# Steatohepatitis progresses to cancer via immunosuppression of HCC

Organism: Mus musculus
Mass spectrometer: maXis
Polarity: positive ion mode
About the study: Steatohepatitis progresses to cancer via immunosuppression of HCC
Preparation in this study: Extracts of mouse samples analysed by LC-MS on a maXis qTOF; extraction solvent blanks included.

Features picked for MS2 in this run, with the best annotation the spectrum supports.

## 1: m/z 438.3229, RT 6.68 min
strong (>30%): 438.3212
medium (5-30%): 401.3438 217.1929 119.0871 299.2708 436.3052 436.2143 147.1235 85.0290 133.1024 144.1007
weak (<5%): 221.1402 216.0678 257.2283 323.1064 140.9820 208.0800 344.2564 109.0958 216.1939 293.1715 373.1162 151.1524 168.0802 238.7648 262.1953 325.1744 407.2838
CAR 18:3;O, C25H43NO5, [M+H]+; acylcarnitine by its class-specific fragments.
Assigned peaks: 85.0290 C4H5O2+; 168.0802 C12H10N+; 438.3212 C25H44NO5+ (precursor)

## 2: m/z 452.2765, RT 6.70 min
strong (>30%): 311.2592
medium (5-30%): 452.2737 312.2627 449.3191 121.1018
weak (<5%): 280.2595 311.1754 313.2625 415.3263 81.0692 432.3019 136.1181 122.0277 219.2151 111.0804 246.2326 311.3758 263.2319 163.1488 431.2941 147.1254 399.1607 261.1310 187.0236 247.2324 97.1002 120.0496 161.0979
Lipid: LPE 16:1 (C21H42NO7P, [M+H]+). Double-bond position and branching are not determined.
Assigned peaks: 81.0692 C6H9+; 121.1018 C9H13+; 311.2592 C19H35O3+; 452.2737 C21H43NO7P+ (precursor)

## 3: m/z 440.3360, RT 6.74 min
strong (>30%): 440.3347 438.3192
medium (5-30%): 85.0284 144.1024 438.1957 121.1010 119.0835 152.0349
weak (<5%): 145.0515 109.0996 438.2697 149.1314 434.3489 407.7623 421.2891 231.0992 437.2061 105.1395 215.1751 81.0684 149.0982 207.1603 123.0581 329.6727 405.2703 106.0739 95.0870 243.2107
[M+H]+ of CAR 18:2;O, C25H45NO5 (rule-based lipid annotation). Only the carbons, unsaturation and extra oxygens of the chain are known.
Assigned peaks: 85.0284 C4H5O2+; 121.1010 C9H13+; 144.1024 C7H14NO2+; 145.0515 C9H7NO+•; 149.1314 C11H17+; 152.0349 C7H6NO3+; 440.3347 C25H46NO5+ (precursor)

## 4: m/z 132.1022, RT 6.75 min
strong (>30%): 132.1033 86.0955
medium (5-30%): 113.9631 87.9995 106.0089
Likely formula C6H13NO2 ([M+H]+, ion C6H14NO2+). Likely class: Carboxylic acids and derivatives.
Candidates for C6H13NO2 [M+H]+, with the chance of each: 0.30 Isoleucine, CCC(C)C(N)C(=O)O; 0.04 Leucine, CC(C)CC(N)C(=O)O; 0.66 something else
Assigned peaks: 86.0955 C5H12N+; 132.1033 C6H14NO2+ (precursor)

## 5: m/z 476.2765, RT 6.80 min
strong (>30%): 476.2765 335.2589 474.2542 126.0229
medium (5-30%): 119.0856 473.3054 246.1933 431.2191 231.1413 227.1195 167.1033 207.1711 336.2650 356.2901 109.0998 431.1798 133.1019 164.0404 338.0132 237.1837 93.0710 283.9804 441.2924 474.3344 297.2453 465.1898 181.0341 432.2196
Lipid: LPE 18:3 (C23H42NO7P, [M+H]+).
Assigned peaks: 119.0856 C9H11+; 133.1019 C10H13+; 237.1837 C15H25O2+; 297.2453 C21H31N+•; 335.2589 C21H35O3+; 431.2191 C21H36O7P+; 476.2765 C23H43NO7P+ (precursor)

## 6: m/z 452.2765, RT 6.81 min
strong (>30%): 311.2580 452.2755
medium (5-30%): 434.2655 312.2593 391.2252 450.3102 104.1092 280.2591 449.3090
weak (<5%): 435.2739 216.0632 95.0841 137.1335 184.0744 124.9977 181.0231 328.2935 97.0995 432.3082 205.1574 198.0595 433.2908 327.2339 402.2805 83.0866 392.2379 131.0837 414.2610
[M+H]+ of LPE 16:1, C21H42NO7P (rule-based lipid annotation).
Assigned peaks: 311.2580 C19H35O3+; 391.2252 C19H36O6P+; 434.2655 C21H41NO6P+; 452.2755 C21H43NO7P+ (precursor)

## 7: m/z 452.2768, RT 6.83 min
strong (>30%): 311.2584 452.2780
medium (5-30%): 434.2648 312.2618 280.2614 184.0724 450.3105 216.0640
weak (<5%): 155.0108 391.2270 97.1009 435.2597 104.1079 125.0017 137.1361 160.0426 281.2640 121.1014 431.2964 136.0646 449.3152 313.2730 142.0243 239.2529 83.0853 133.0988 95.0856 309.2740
The ion is C21H43NO7P+. Likely class: Glycerophospholipids.
Assigned peaks: 155.0108 C3H8O5P+; 184.0724 C5H15NO4P+; 216.0640 C5H15NO6P+; 311.2584 C19H35O3+; 434.2648 C21H41NO6P+; 452.2780 C21H43NO7P+ (precursor)

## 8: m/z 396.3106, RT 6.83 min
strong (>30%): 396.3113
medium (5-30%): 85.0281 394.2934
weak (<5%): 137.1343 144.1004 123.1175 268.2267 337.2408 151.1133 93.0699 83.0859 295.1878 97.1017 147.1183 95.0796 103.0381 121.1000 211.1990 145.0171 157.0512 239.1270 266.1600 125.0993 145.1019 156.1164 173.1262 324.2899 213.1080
The ion is C23H42NO4+. Likely class: Fatty Acyls.
Assigned peaks: 83.0859 C6H11+; 85.0281 C4H5O2+; 93.0699 C7H9+; 97.1017 C7H13+; 103.0381 C4H7O3+; 123.1175 C9H15+; 268.2267 C16H30NO2+; 396.3113 C23H42NO4+ (precursor)
